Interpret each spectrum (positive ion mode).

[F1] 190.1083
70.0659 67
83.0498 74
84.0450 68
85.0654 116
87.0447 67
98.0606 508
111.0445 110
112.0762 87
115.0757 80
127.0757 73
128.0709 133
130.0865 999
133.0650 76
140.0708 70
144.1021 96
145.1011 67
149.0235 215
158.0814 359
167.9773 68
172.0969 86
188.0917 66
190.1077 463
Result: The ion is C8H16NO4+. tR 143 s.
Peaks: 190.1077 C8H16NO4+ (precursor); 172.0969 C8H14NO3+ (loss of H2O); 158.0814 C7H12NO3+ (loss of CH4O); 144.1021 C7H14NO2+ (loss of CH2O2); 140.0708 C7H10NO2+ (loss of CH6O2); 130.0865 C6H12NO2+ (loss of C2H4O2); 128.0709 C6H10NO2+ (loss of C2H6O2); 127.0757 C7H11O2+ (loss of CH5NO2); 115.0757 C6H11O2+ (loss of C2H5NO2); 112.0762 C6H10NO+ (loss of C2H6O3); 111.0445 C6H7O2+ (loss of C2H9NO2); 98.0606 C5H8NO+ (loss of C3H8O3); 87.0447 C4H7O2+; 85.0654 C5H9O+; 84.0450 C4H6NO+; 83.0498 C5H7O+; 70.0659 C4H8N+

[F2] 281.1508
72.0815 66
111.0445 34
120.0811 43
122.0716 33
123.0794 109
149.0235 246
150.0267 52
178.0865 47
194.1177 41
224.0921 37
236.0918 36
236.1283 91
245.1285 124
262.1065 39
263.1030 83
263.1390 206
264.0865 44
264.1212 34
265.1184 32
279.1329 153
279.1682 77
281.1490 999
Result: The ion is C14H21N2O4+. tR 143 s.
Peaks: 281.1490 C14H21N2O4+ (precursor); 265.1184 C13H17N2O4+ (loss of CH4); 263.1390 C14H19N2O3+ (loss of H2O); 245.1285 C14H17N2O2+ (loss of 2 H2O); 236.1283 C13H18NO3+ (loss of CH3NO); 236.0918 C12H14NO4+ (loss of C2H7N); 224.0921 C11H14NO4+ (loss of C3H7N); 194.1177 C11H16NO2+ (loss of C3H5NO2); 178.0865 C10H12NO2+; 149.0235 C8H5O3+; 120.0811 C8H10N+; 111.0445 C6H7O2+; 72.0815 C4H10N+

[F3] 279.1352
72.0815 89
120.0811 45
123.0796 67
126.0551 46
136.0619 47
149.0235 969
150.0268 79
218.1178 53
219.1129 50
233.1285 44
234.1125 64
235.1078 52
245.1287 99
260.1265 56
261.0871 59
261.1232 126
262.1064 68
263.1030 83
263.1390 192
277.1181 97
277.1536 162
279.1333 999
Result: The ion is C14H19N2O4+. tR 144 s.
Peaks: 279.1333 C14H19N2O4+ (precursor); 263.1030 C13H15N2O4+ (loss of CH4); 261.1232 C14H17N2O3+ (loss of H2O); 235.1078 C12H15N2O3+ (loss of C2H4O); 234.1125 C13H16NO3+ (loss of CH3NO); 233.1285 C13H17N2O2+ (loss of CH2O2); 219.1129 C12H15N2O2+ (loss of C2H4O2); 218.1178 C13H16NO2+ (loss of CH3NO2); 149.0235 C8H5O3+; 126.0551 C6H8NO2+; 120.0811 C8H10N+; 72.0815 C4H10N+

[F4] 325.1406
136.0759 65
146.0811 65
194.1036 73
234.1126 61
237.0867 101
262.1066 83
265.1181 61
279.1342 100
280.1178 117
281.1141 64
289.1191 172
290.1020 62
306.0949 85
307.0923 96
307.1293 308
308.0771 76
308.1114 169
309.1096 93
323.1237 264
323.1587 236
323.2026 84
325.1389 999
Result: The ion is C15H21N2O6+. tR 145 s.
Peaks: 325.1389 C15H21N2O6+ (precursor); 309.1096 C14H17N2O6+ (loss of CH4); 307.1293 C15H19N2O5+ (loss of H2O); 290.1020 C15H16NO5+ (loss of H2O + NH3); 289.1191 C15H17N2O4+ (loss of 2 H2O); 281.1141 C13H17N2O5+ (loss of C2H4O); 280.1178 C14H18NO5+ (loss of CH3NO); 279.1342 C14H19N2O4+ (loss of CH2O2); 265.1181 C13H17N2O4+ (loss of C2H4O2); 262.1066 C14H16NO4+ (loss of CH5NO2); 237.0867 C11H13N2O4+ (loss of C4H8O2); 234.1126 C13H16NO3+ (loss of C2H5NO3); 194.1036 C7H16NO5+; 146.0811 C6H12NO3+; 136.0759 C8H10NO+

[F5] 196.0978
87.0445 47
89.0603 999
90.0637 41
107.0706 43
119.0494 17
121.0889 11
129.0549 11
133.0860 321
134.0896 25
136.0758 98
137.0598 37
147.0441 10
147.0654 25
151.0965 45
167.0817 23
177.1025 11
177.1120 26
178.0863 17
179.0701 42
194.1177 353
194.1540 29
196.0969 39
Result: The ion is C10H14NO3+. tR 146 s.
Peaks: 196.0969 C10H14NO3+ (precursor); 179.0701 C10H11O3+ (loss of NH3); 136.0758 C8H10NO+ (loss of C2H4O2); 107.0706 C4H11O3+ (loss of C6H3N); 89.0603 C4H9O2+; 87.0445 C4H7O2+

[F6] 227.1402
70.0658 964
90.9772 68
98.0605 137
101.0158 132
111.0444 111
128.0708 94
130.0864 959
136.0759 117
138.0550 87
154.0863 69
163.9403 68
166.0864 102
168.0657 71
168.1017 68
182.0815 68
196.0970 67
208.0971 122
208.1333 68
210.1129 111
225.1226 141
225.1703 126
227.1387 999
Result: Best ion formula, uncertain: C11H19N2O3+. Likely class: Carboxylic acids and derivatives. tR 153 s.
Peaks: 227.1387 C11H19N2O3+ (precursor); 210.1129 C11H16NO3+ (loss of NH3); 196.0970 C10H14NO3+ (loss of CH5N); 182.0815 C9H12NO3+ (loss of C2H7N); 168.1017 C9H14NO2+ (loss of C2H5NO); 168.0657 C8H10NO3+ (loss of C3H9N); 166.0864 C9H12NO2+ (loss of C2H7NO); 154.0863 C8H12NO2+ (loss of C3H7NO); 138.0550 C7H8NO2+ (loss of C4H11NO); 136.0759 C8H10NO+ (loss of C3H9NO2); 130.0864 C6H12NO2+ (loss of C5H7NO); 128.0708 C6H10NO2+ (loss of C5H9NO); 111.0444 C6H7O2+; 98.0605 C5H8NO+; 70.0658 C4H8N+

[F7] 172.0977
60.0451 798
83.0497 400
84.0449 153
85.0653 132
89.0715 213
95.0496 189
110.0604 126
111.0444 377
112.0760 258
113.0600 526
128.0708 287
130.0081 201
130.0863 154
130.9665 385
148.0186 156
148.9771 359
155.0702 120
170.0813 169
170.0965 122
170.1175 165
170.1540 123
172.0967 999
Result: C8H14NO3+; most likely C8H13NO3 as [M+H]+. No structure assigned. tR 154 s.
Peaks: 172.0967 C8H14NO3+ (precursor); 155.0702 C8H11O3+ (loss of NH3); 130.0863 C6H12NO2+ (loss of C2H2O); 128.0708 C6H10NO2+ (loss of C2H4O); 113.0600 C6H9O2+ (loss of C2H5NO); 112.0760 C6H10NO+ (loss of C2H4O2); 111.0444 C6H7O2+ (loss of C2H7NO); 110.0604 C6H8NO+ (loss of C2H6O2); 95.0496 C6H7O+ (loss of C2H7NO2); 85.0653 C5H9O+ (loss of C3H5NO2); 84.0449 C4H6NO+ (loss of C4H8O2); 83.0497 C5H7O+ (loss of C3H7NO2); 60.0451 C2H6NO+

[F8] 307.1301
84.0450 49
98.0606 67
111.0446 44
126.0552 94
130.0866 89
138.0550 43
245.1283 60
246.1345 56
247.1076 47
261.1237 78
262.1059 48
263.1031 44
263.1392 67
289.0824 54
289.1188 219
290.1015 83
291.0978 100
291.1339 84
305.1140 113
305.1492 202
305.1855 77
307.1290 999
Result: The ion is C15H19N2O5+. tR 155 s.
Peaks: 307.1290 C15H19N2O5+ (precursor); 291.0978 C14H15N2O5+ (loss of CH4); 290.1015 C15H16NO5+ (loss of NH3); 289.1188 C15H17N2O4+ (loss of H2O); 263.1392 C14H19N2O3+ (loss of CO2); 263.1031 C13H15N2O4+ (loss of C2H4O); 261.1237 C14H17N2O3+ (loss of CH2O2); 247.1076 C13H15N2O3+ (loss of C2H4O2); 245.1283 C14H17N2O2+ (loss of CH2O3); 138.0550 C7H8NO2+; 130.0866 C6H12NO2+; 126.0552 C6H8NO2+; 111.0446 C6H7O2+; 98.0606 C5H8NO+; 84.0450 C4H6NO+

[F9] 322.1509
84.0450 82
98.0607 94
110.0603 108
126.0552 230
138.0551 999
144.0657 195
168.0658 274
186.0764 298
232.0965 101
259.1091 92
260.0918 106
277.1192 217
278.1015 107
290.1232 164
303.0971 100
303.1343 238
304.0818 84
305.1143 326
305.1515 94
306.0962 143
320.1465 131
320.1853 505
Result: C13H24NO8+; most likely C13H23NO8 as [M+H]+. No structure assigned. tR 155 s.
Peaks: 290.1232 C12H20NO7+ (loss of CH4O); 232.0965 C13H14NO3+ (loss of H10O5); 186.0764 C8H12NO4+; 168.0658 C8H10NO3+; 144.0657 C6H10NO3+; 138.0551 C7H8NO2+; 126.0552 C6H8NO2+; 110.0603 C6H8NO+; 98.0607 C5H8NO+; 84.0450 C4H6NO+

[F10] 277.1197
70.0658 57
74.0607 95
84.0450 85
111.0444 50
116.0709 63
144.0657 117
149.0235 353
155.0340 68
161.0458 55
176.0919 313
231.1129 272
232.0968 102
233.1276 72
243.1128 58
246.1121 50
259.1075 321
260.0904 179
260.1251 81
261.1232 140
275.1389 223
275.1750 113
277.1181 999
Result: The ion is C14H17N2O4+. tR 159 s.
Peaks: 277.1181 C14H17N2O4+ (precursor); 259.1075 C14H15N2O3+ (loss of H2O); 233.1276 C13H17N2O2+ (loss of CO2); 232.0968 C13H14NO3+ (loss of CH3NO); 231.1129 C13H15N2O2+ (loss of CH2O2); 155.0340 C7H7O4+; 149.0235 C8H5O3+; 144.0657 C6H10NO3+; 116.0709 C5H10NO2+; 111.0444 C6H7O2+; 84.0450 C4H6NO+; 74.0607 C3H8NO+; 70.0658 C4H8N+

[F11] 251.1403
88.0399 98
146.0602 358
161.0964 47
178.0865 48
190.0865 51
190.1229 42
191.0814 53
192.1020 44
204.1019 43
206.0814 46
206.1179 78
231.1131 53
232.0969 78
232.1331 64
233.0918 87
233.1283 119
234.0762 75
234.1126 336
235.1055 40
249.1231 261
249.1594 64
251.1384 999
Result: The ion is C13H19N2O3+. tR 161 s.
Peaks: 251.1384 C13H19N2O3+ (precursor); 234.1126 C13H16NO3+ (loss of NH3); 233.1283 C13H17N2O2+ (loss of H2O); 206.1179 C12H16NO2+ (loss of CH3NO); 206.0814 C11H12NO3+ (loss of C2H7N); 204.1019 C12H14NO2+ (loss of CH5NO); 192.1020 C11H14NO2+ (loss of C2H5NO); 191.0814 C10H11N2O2+ (loss of C3H8O); 190.1229 C12H16NO+ (loss of CH3NO2); 190.0865 C11H12NO2+ (loss of C2H7NO); 178.0865 C10H12NO2+ (loss of C3H7NO); 161.0964 C11H13O+ (loss of C2H6N2O2); 146.0602 C9H8NO+; 88.0399 C3H6NO2+

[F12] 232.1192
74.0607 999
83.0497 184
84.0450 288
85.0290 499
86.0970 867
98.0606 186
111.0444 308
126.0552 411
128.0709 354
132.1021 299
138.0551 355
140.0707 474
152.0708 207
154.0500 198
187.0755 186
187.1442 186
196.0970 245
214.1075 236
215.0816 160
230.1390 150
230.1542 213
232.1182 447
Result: Best ion formula, uncertain: C10H18NO5+. tR 161 s.
Peaks: 232.1182 C10H18NO5+ (precursor); 214.1075 C10H16NO4+ (loss of H2O); 196.0970 C10H14NO3+ (loss of 2 H2O); 154.0500 C7H8NO3+ (loss of C3H10O2); 152.0708 C8H10NO2+ (loss of C2H8O3); 140.0707 C7H10NO2+ (loss of C3H8O3); 138.0551 C7H8NO2+ (loss of C3H10O3); 132.1021 C6H14NO2+; 128.0709 C6H10NO2+; 126.0552 C6H8NO2+; 111.0444 C6H7O2+; 98.0606 C5H8NO+; 86.0970 C5H12N+; 85.0290 C4H5O2+; 84.0450 C4H6NO+; 83.0497 C5H7O+; 74.0607 C3H8NO+

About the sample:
Listed for the study as a whole: Synechococcus, environmental samples
MS platform: Q Exactive HF-X
Preparation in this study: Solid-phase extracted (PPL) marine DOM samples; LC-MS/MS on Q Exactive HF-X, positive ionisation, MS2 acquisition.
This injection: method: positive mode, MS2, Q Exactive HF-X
Dataset: DOM Interlab-LCMS 2021 - lab 18
